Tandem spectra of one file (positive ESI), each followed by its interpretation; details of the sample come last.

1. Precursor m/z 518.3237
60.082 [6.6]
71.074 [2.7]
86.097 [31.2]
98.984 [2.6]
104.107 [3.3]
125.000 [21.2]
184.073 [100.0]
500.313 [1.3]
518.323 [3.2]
Level 3: LPC 18:3 | C26H48NO7P | [M+H]+. Collision energy 27.5.
Peak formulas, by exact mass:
- m/z 518.323 precursor
- m/z 184.073 C5H15NO4P+
- m/z 125.000 C2H6O4P+
- m/z 86.097 C5H12N+
- m/z 60.082 C3H10N+

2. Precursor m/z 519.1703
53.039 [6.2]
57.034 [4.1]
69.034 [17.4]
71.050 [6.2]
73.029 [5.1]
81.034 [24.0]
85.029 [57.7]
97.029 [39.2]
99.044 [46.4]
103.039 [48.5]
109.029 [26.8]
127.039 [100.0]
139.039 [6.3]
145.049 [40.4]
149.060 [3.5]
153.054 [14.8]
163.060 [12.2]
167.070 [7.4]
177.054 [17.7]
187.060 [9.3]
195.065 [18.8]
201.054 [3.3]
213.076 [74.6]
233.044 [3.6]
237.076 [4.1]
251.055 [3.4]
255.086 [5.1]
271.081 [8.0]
The ion is C22H31O14+. Confidence 0.99. Collision energy 27.5.
Peak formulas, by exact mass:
- m/z 271.081 C12H15O7+
- m/z 255.086 C12H15O6+
- m/z 237.076 C12H13O5+
- m/z 213.076 C10H13O5+
- m/z 195.065 C10H11O4+
- m/z 187.060 C8H11O5+
- m/z 177.054 C10H9O3+
- m/z 167.070 C9H11O3+
- m/z 163.060 C6H11O5+
- m/z 153.054 C8H9O3+
- m/z 145.049 C6H9O4+
- m/z 139.039 C7H7O3+
- m/z 127.039 C6H7O3+
- m/z 109.029 C6H5O2+
- m/z 103.039 C4H7O3+
- m/z 99.044 C5H7O2+
- m/z 97.029 C5H5O2+
- m/z 85.029 C4H5O2+
- m/z 81.034 C5H5O+
- m/z 73.029 C3H5O2+
- m/z 71.050 C4H7O+
- m/z 69.034 C4H5O+
- m/z 57.034 C3H5O+
- m/z 53.039 C4H5+

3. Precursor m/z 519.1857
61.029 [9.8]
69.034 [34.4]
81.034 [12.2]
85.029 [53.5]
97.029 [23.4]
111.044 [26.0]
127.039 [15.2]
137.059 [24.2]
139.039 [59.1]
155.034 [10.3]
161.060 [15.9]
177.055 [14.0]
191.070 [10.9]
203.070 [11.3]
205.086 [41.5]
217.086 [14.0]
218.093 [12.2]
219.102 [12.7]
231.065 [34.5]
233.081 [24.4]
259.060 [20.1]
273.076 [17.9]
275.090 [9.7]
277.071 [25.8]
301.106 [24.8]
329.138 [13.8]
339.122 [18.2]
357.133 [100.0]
The ion is C26H31O11+. Confidence 0.97. Collision energy 27.5.
Peak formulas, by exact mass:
- m/z 357.133 C20H21O6+
- m/z 339.122 C20H19O5+
- m/z 329.138 C19H21O5+
- m/z 301.106 C17H17O5+
- m/z 277.071 C14H13O6+
- m/z 273.076 C15H13O5+
- m/z 259.060 C14H11O5+
- m/z 233.081 C13H13O4+
- m/z 231.065 C13H11O4+
- m/z 219.102 C13H15O3+
- m/z 218.093 C13H14O3+•
- m/z 217.086 C13H13O3+
- m/z 205.086 C12H13O3+
- m/z 203.070 C12H11O3+
- m/z 191.070 C11H11O3+
- m/z 177.055 C10H9O3+
- m/z 161.060 C10H9O2+
- m/z 155.034 C7H7O4+
- m/z 139.039 C7H7O3+
- m/z 137.059 C8H9O2+
- m/z 127.039 C6H7O3+
- m/z 111.044 C6H7O2+
- m/z 97.029 C5H5O2+
- m/z 85.029 C4H5O2+
- m/z 81.034 C5H5O+
- m/z 69.034 C4H5O+
- m/z 61.029 C2H5O2+

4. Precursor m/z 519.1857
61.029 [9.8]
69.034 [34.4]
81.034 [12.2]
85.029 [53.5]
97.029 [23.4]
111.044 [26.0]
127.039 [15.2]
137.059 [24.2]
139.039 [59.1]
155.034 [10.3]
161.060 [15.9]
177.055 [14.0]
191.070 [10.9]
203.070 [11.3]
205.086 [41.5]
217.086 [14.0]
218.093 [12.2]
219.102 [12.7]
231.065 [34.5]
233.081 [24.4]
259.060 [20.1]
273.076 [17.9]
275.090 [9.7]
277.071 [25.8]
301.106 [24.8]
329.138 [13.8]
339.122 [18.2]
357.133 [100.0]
The ion is C26H31O11+. Confidence 0.97. Collision energy 27.5.
Peak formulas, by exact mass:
- m/z 357.133 C20H21O6+
- m/z 339.122 C20H19O5+
- m/z 329.138 C19H21O5+
- m/z 301.106 C17H17O5+
- m/z 277.071 C14H13O6+
- m/z 273.076 C15H13O5+
- m/z 259.060 C14H11O5+
- m/z 233.081 C13H13O4+
- m/z 231.065 C13H11O4+
- m/z 219.102 C13H15O3+
- m/z 218.093 C13H14O3+•
- m/z 217.086 C13H13O3+
- m/z 205.086 C12H13O3+
- m/z 203.070 C12H11O3+
- m/z 191.070 C11H11O3+
- m/z 177.055 C10H9O3+
- m/z 161.060 C10H9O2+
- m/z 155.034 C7H7O4+
- m/z 139.039 C7H7O3+
- m/z 137.059 C8H9O2+
- m/z 127.039 C6H7O3+
- m/z 111.044 C6H7O2+
- m/z 97.029 C5H5O2+
- m/z 85.029 C4H5O2+
- m/z 81.034 C5H5O+
- m/z 69.034 C4H5O+
- m/z 61.029 C2H5O2+

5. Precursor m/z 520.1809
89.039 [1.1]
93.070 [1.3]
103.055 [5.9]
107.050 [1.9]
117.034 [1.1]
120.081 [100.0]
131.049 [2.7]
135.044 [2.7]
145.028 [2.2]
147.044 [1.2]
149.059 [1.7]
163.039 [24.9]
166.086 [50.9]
Level 4: C25H30NO11+. Collision energy 27.5.
Peak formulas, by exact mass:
- m/z 166.086 C9H12NO2+
- m/z 163.039 C9H7O3+
- m/z 103.055 C8H7+

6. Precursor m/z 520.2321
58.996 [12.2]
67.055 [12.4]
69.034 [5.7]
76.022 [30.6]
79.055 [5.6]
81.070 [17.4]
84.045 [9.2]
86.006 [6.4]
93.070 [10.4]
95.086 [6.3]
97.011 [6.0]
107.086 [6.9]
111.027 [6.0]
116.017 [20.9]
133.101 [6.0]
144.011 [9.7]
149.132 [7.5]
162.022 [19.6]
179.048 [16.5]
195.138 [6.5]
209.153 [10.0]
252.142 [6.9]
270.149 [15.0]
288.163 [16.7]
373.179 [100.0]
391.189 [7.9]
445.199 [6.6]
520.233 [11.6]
C22H38N3O9S+; most likely C22H37N3O9S as [M+H]+. No structure assigned. Likely class: Carboxylic acids and derivatives. Confidence 0.94. Collision energy 27.5.
Peak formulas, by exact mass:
- m/z 520.233 precursor
- m/z 445.199 C20H33N2O7S+
- m/z 391.189 C17H31N2O6S+
- m/z 373.179 C17H29N2O5S+
- m/z 288.163 C14H26NO3S+
- m/z 252.142 C14H22NOS+
- m/z 209.153 C13H21O2+
- m/z 195.138 C12H19O2+
- m/z 179.048 C5H11N2O3S+
- m/z 162.022 C5H8NO3S+
- m/z 149.132 C11H17+
- m/z 144.011 C5H6NO2S+
- m/z 133.101 C10H13+
- m/z 116.017 C4H6NOS+
- m/z 111.027 C6H7S+
- m/z 107.086 C8H11+
- m/z 97.011 C5H5S+
- m/z 95.086 C7H11+
- m/z 93.070 C7H9+
- m/z 86.006 C3H4NS+
- m/z 84.045 C4H6NO+
- m/z 81.070 C6H9+
- m/z 79.055 C6H7+
- m/z 76.022 C2H6NS+
- m/z 69.034 C4H5O+
- m/z 67.055 C5H7+
- m/z 58.996 C2H3S+

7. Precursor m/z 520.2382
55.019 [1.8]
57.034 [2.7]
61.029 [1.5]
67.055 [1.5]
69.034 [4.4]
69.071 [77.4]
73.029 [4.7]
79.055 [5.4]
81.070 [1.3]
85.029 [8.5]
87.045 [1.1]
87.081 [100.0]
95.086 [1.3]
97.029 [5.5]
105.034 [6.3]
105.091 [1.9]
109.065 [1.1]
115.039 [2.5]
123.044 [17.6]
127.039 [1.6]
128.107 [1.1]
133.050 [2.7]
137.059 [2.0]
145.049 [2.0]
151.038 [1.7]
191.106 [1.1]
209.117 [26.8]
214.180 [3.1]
Best formula C23H34O12 as [M+NH4]+; not identified further. Collision energy 27.5.
Peak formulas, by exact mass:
- m/z 209.117 C12H17O3+
- m/z 123.044 C7H7O2+
- m/z 105.034 C7H5O+
- m/z 97.029 C5H5O2+
- m/z 87.081 C5H11O+
- m/z 85.029 C4H5O2+
- m/z 79.055 C6H7+
- m/z 73.029 C3H5O2+
- m/z 69.071 C5H9+
- m/z 69.034 C4H5O+

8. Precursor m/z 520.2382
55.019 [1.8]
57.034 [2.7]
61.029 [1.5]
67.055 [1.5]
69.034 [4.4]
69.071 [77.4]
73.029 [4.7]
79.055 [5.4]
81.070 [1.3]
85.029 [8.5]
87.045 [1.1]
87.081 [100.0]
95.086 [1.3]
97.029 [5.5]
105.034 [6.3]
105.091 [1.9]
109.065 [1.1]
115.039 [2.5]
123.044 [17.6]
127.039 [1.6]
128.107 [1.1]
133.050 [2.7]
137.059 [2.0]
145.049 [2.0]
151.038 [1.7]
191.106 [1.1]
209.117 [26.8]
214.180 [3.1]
Formula only (level 4): C23H34O12, [M+NH4]+. Collision energy 27.5.
Peak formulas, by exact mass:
- m/z 209.117 C12H17O3+
- m/z 123.044 C7H7O2+
- m/z 105.034 C7H5O+
- m/z 97.029 C5H5O2+
- m/z 87.081 C5H11O+
- m/z 85.029 C4H5O2+
- m/z 79.055 C6H7+
- m/z 73.029 C3H5O2+
- m/z 69.071 C5H9+
- m/z 69.034 C4H5O+

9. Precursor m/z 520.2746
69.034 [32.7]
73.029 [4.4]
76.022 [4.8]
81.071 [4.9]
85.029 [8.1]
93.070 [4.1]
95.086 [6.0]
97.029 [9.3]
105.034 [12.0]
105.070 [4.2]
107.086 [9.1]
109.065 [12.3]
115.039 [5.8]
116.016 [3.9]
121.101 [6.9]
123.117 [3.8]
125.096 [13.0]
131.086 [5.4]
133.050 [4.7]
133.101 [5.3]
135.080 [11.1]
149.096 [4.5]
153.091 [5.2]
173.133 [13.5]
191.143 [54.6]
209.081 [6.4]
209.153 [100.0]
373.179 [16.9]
The ion is C24H42NO11+. Confidence 1.00. Collision energy 27.5.
Peak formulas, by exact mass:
- m/z 209.153 C13H21O2+
- m/z 209.081 C11H13O4+
- m/z 191.143 C13H19O+
- m/z 173.133 C13H17+
- m/z 153.091 C9H13O2+
- m/z 149.096 C10H13O+
- m/z 135.080 C9H11O+
- m/z 133.101 C10H13+
- m/z 133.050 C5H9O4+
- m/z 131.086 C10H11+
- m/z 125.096 C8H13O+
- m/z 121.101 C9H13+
- m/z 115.039 C5H7O3+
- m/z 109.065 C7H9O+
- m/z 107.086 C8H11+
- m/z 105.070 C8H9+
- m/z 105.034 C7H5O+
- m/z 97.029 C5H5O2+
- m/z 95.086 C7H11+
- m/z 93.070 C7H9+
- m/z 85.029 C4H5O2+
- m/z 81.071 C6H9+
- m/z 73.029 C3H5O2+
- m/z 69.034 C4H5O+

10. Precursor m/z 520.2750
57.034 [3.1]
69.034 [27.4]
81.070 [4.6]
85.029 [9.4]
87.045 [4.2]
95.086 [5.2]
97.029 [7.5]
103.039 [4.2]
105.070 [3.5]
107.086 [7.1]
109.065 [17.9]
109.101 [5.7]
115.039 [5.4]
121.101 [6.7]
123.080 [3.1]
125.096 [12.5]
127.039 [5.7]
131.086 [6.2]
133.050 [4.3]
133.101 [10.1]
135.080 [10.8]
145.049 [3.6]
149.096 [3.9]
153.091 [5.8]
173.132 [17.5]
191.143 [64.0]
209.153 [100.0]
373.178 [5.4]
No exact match. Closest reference: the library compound, CC(C=CC1(O)C(C)CC(=O)CC1(C)C)OC1OC(COC2OCC(O)C(O)C2O)C(O)C(O)C1O ([M+NH4]+ 538.2858), shifted by -18.0106 (-H2O). 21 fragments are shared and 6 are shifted. Ion formula C24H42NO11+. The scaffold is a hypothesis. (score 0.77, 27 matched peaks). Collision energy 27.5.
Peak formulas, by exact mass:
- m/z 209.153 C13H21O2+
- m/z 191.143 C13H19O+
- m/z 173.132 C13H17+
- m/z 153.091 C9H13O2+
- m/z 135.080 C9H11O+
- m/z 133.101 C10H13+
- m/z 133.050 C5H9O4+
- m/z 125.096 C8H13O+
- m/z 121.101 C9H13+
- m/z 115.039 C5H7O3+
- m/z 109.101 C8H13+
- m/z 109.065 C7H9O+
- m/z 107.086 C8H11+
- m/z 97.029 C5H5O2+
- m/z 95.086 C7H11+
- m/z 87.045 C4H7O2+
- m/z 85.029 C4H5O2+
- m/z 81.070 C6H9+
- m/z 69.034 C4H5O+
- m/z 57.034 C3H5O+

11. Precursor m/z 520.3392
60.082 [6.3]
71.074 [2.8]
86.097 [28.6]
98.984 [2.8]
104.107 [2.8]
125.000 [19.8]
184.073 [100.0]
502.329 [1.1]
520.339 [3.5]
Level 3: LPC 18:2 | C26H50NO7P | [M+H]+. Collision energy 27.5.
Peak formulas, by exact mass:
- m/z 520.339 precursor
- m/z 184.073 C5H15NO4P+
- m/z 125.000 C2H6O4P+
- m/z 86.097 C5H12N+
- m/z 60.082 C3H10N+

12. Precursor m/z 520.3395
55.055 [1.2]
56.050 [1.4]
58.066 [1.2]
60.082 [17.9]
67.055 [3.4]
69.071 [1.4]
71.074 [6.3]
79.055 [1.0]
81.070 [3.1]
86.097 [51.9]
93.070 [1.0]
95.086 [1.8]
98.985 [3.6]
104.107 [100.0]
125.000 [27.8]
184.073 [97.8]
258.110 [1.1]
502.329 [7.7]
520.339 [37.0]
lysophosphatidylcholine; LPC 18:2; C26H50NO7P; [M+H]+. Collision energy 27.5.
Peak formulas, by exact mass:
- m/z 520.339 precursor
- m/z 502.329 C26H49NO6P+
- m/z 184.073 C5H15NO4P+
- m/z 125.000 C2H6O4P+
- m/z 104.107 C5H14NO+
- m/z 86.097 C5H12N+
- m/z 60.082 C3H10N+

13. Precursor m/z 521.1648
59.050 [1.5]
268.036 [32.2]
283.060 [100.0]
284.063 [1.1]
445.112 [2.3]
Ion formula probably C25H29O12+. Confidence 0.88. Collision energy 27.5.
Peak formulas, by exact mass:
- m/z 283.060 C16H11O5+
- m/z 268.036 C15H8O5+•

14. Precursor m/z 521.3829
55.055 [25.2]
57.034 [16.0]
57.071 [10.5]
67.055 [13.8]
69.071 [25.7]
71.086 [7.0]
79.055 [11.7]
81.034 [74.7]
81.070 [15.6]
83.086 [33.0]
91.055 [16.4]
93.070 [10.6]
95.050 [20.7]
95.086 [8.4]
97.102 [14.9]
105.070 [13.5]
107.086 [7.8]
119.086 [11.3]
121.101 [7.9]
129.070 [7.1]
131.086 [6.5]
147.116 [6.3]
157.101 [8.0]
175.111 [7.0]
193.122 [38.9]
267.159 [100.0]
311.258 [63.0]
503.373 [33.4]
Ion formula probably C31H53O6+. Confidence 0.89. Collision energy 27.5.
Peak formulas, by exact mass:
- m/z 503.373 C31H51O5+
- m/z 311.258 C19H35O3+
- m/z 267.159 C15H23O4+
- m/z 193.122 C12H17O2+
- m/z 175.111 C12H15O+
- m/z 157.101 C12H13+
- m/z 147.116 C11H15+
- m/z 131.086 C10H11+
- m/z 129.070 C10H9+
- m/z 121.101 C9H13+
- m/z 119.086 C9H11+
- m/z 107.086 C8H11+
- m/z 105.070 C8H9+
- m/z 97.102 C7H13+
- m/z 95.086 C7H11+
- m/z 95.050 C6H7O+
- m/z 93.070 C7H9+
- m/z 91.055 C7H7+
- m/z 83.086 C6H11+
- m/z 81.070 C6H9+
- m/z 81.034 C5H5O+
- m/z 79.055 C6H7+
- m/z 71.086 C5H11+
- m/z 69.071 C5H9+
- m/z 67.055 C5H7+
- m/z 57.071 C4H9+
- m/z 57.034 C3H5O+
- m/z 55.055 C4H7+

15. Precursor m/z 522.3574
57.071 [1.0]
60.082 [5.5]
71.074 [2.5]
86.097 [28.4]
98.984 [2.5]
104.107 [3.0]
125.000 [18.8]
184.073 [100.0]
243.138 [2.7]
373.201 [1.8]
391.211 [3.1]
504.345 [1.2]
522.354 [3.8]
Level 3: LPC 18:1 | C26H52NO7P | [M+H]+. Double-bond position and branching are not determined. Collision energy 27.5.
Peak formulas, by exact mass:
- m/z 522.354 precursor
- m/z 184.073 C5H15NO4P+
- m/z 125.000 C2H6O4P+
- m/z 86.097 C5H12N+
- m/z 60.082 C3H10N+

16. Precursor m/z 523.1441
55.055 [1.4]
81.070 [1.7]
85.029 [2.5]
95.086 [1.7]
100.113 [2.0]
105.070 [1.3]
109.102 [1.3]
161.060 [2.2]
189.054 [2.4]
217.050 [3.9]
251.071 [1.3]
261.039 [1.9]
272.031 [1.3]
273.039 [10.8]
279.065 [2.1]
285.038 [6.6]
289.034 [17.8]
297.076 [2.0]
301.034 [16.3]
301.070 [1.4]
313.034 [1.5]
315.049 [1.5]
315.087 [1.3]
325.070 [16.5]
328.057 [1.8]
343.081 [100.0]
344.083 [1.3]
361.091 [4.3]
C24H27O13+; most likely C24H26O13 as [M+H]+. No structure assigned. Likely class: Benzopyrans. Confidence 0.99. Collision energy 27.5.
Peak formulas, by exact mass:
- m/z 343.081 C18H15O7+
- m/z 325.070 C18H13O6+
- m/z 301.034 C15H9O7+
- m/z 289.034 C14H9O7+
- m/z 273.039 C14H9O6+

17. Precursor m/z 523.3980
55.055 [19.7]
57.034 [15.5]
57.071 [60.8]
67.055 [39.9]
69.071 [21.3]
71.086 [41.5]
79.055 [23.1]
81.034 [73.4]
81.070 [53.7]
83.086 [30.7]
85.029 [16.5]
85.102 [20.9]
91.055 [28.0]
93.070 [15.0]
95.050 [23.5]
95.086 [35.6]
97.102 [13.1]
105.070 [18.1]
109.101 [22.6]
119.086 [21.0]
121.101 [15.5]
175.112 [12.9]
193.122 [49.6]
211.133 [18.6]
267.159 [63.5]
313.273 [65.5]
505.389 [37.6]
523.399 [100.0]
C31H55O6+; most likely C31H54O6 as [M+H]+. No structure assigned. Confidence 0.82. Collision energy 27.5.
Peak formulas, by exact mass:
- m/z 523.399 precursor
- m/z 505.389 C31H53O5+
- m/z 313.273 C19H37O3+
- m/z 267.159 C15H23O4+
- m/z 211.133 C12H19O3+
- m/z 193.122 C12H17O2+
- m/z 175.112 C12H15O+
- m/z 121.101 C9H13+
- m/z 119.086 C9H11+
- m/z 109.101 C8H13+
- m/z 105.070 C8H9+
- m/z 97.102 C7H13+
- m/z 95.086 C7H11+
- m/z 95.050 C6H7O+
- m/z 93.070 C7H9+
- m/z 91.055 C7H7+
- m/z 85.102 C6H13+
- m/z 85.029 C4H5O2+
- m/z 83.086 C6H11+
- m/z 81.070 C6H9+
- m/z 81.034 C5H5O+
- m/z 79.055 C6H7+
- m/z 71.086 C5H11+
- m/z 69.071 C5H9+
- m/z 67.055 C5H7+
- m/z 57.071 C4H9+
- m/z 57.034 C3H5O+
- m/z 55.055 C4H7+

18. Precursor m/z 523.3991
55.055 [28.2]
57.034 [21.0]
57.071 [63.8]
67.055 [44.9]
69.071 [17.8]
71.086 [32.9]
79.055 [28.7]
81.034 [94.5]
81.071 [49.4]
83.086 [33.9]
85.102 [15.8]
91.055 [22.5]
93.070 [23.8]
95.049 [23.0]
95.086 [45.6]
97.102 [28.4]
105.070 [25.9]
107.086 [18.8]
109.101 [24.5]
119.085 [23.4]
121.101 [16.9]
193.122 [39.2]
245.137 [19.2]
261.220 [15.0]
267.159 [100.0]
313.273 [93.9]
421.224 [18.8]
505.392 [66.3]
C31H55O6+; most likely C31H54O6 as [M+H]+. No structure assigned. Confidence 0.81. Collision energy 27.5.
Peak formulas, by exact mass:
- m/z 313.273 C19H37O3+
- m/z 267.159 C15H23O4+
- m/z 193.122 C12H17O2+
- m/z 121.101 C9H13+
- m/z 119.085 C9H11+
- m/z 109.101 C8H13+
- m/z 107.086 C8H11+
- m/z 105.070 C8H9+
- m/z 97.102 C7H13+
- m/z 95.086 C7H11+
- m/z 95.049 C6H7O+
- m/z 93.070 C7H9+
- m/z 91.055 C7H7+
- m/z 85.102 C6H13+
- m/z 83.086 C6H11+
- m/z 81.071 C6H9+
- m/z 81.034 C5H5O+
- m/z 79.055 C6H7+
- m/z 71.086 C5H11+
- m/z 69.071 C5H9+
- m/z 67.055 C5H7+
- m/z 57.071 C4H9+
- m/z 57.034 C3H5O+
- m/z 55.055 C4H7+

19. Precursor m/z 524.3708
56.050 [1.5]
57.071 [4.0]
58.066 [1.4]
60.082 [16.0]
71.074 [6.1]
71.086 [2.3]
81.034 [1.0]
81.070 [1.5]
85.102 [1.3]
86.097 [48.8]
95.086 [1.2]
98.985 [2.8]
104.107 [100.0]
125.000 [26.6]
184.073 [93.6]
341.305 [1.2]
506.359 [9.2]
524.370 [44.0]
Level 3: LPC 18:0 | C26H54NO7P | [M+H]+. Collision energy 27.5.
Peak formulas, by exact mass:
- m/z 524.370 precursor
- m/z 184.073 C5H15NO4P+
- m/z 125.000 C2H6O4P+
- m/z 104.107 C5H14NO+
- m/z 86.097 C5H12N+
- m/z 60.082 C3H10N+
- m/z 57.071 C4H9+

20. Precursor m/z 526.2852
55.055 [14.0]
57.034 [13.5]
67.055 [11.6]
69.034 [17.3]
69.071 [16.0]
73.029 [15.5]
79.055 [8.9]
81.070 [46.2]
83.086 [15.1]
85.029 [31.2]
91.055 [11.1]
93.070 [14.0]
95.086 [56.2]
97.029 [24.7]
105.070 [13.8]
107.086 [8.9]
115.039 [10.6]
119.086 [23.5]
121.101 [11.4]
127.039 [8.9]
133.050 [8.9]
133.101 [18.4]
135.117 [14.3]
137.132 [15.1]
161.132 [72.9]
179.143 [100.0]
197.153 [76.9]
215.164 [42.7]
The ion is C23H44NO12+. Likely class: Fatty Acyls. Confidence 1.00. Collision energy 27.5.
Peak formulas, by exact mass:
- m/z 215.164 C12H23O3+
- m/z 197.153 C12H21O2+
- m/z 179.143 C12H19O+
- m/z 161.132 C12H17+
- m/z 137.132 C10H17+
- m/z 135.117 C10H15+
- m/z 133.101 C10H13+
- m/z 133.050 C5H9O4+
- m/z 127.039 C6H7O3+
- m/z 121.101 C9H13+
- m/z 119.086 C9H11+
- m/z 115.039 C5H7O3+
- m/z 107.086 C8H11+
- m/z 105.070 C8H9+
- m/z 97.029 C5H5O2+
- m/z 95.086 C7H11+
- m/z 93.070 C7H9+
- m/z 91.055 C7H7+
- m/z 85.029 C4H5O2+
- m/z 83.086 C6H11+
- m/z 81.070 C6H9+
- m/z 79.055 C6H7+
- m/z 73.029 C3H5O2+
- m/z 69.071 C5H9+
- m/z 69.034 C4H5O+
- m/z 67.055 C5H7+
- m/z 57.034 C3H5O+
- m/z 55.055 C4H7+

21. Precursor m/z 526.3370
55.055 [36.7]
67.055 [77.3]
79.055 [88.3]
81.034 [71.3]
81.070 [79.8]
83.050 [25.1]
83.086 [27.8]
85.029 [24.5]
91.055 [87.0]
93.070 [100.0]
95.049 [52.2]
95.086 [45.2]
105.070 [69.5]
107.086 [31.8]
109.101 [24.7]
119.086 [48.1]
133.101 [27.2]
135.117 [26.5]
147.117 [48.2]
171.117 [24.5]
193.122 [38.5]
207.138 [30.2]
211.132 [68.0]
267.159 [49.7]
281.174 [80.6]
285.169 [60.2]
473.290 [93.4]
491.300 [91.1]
C28H48NO8+; most likely C28H44O8 as [M+NH4]+. No structure assigned. Confidence 0.99. Collision energy 27.5.
Peak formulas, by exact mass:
- m/z 491.300 C28H43O7+
- m/z 473.290 C28H41O6+
- m/z 285.169 C15H25O5+
- m/z 281.174 C16H25O4+
- m/z 267.159 C15H23O4+
- m/z 211.132 C12H19O3+
- m/z 207.138 C13H19O2+
- m/z 193.122 C12H17O2+
- m/z 171.117 C13H15+
- m/z 147.117 C11H15+
- m/z 135.117 C10H15+
- m/z 133.101 C10H13+
- m/z 119.086 C9H11+
- m/z 109.101 C8H13+
- m/z 107.086 C8H11+
- m/z 105.070 C8H9+
- m/z 95.086 C7H11+
- m/z 95.049 C6H7O+
- m/z 93.070 C7H9+
- m/z 91.055 C7H7+
- m/z 85.029 C4H5O2+
- m/z 83.086 C6H11+
- m/z 83.050 C5H7O+
- m/z 81.070 C6H9+
- m/z 81.034 C5H5O+
- m/z 79.055 C6H7+
- m/z 67.055 C5H7+
- m/z 55.055 C4H7+

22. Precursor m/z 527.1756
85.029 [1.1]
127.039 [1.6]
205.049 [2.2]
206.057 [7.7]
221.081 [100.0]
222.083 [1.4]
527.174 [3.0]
The ion is C24H31O13+. Confidence 0.98. Collision energy 27.5.
Peak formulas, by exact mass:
- m/z 527.174 precursor
- m/z 221.081 C12H13O4+

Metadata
Source given for the study: Hypericum longistylum
Instrument: Q Exactive
Dataset: Reference metabolome of Hypericum longistylum, several tissues, redundant spectra removed
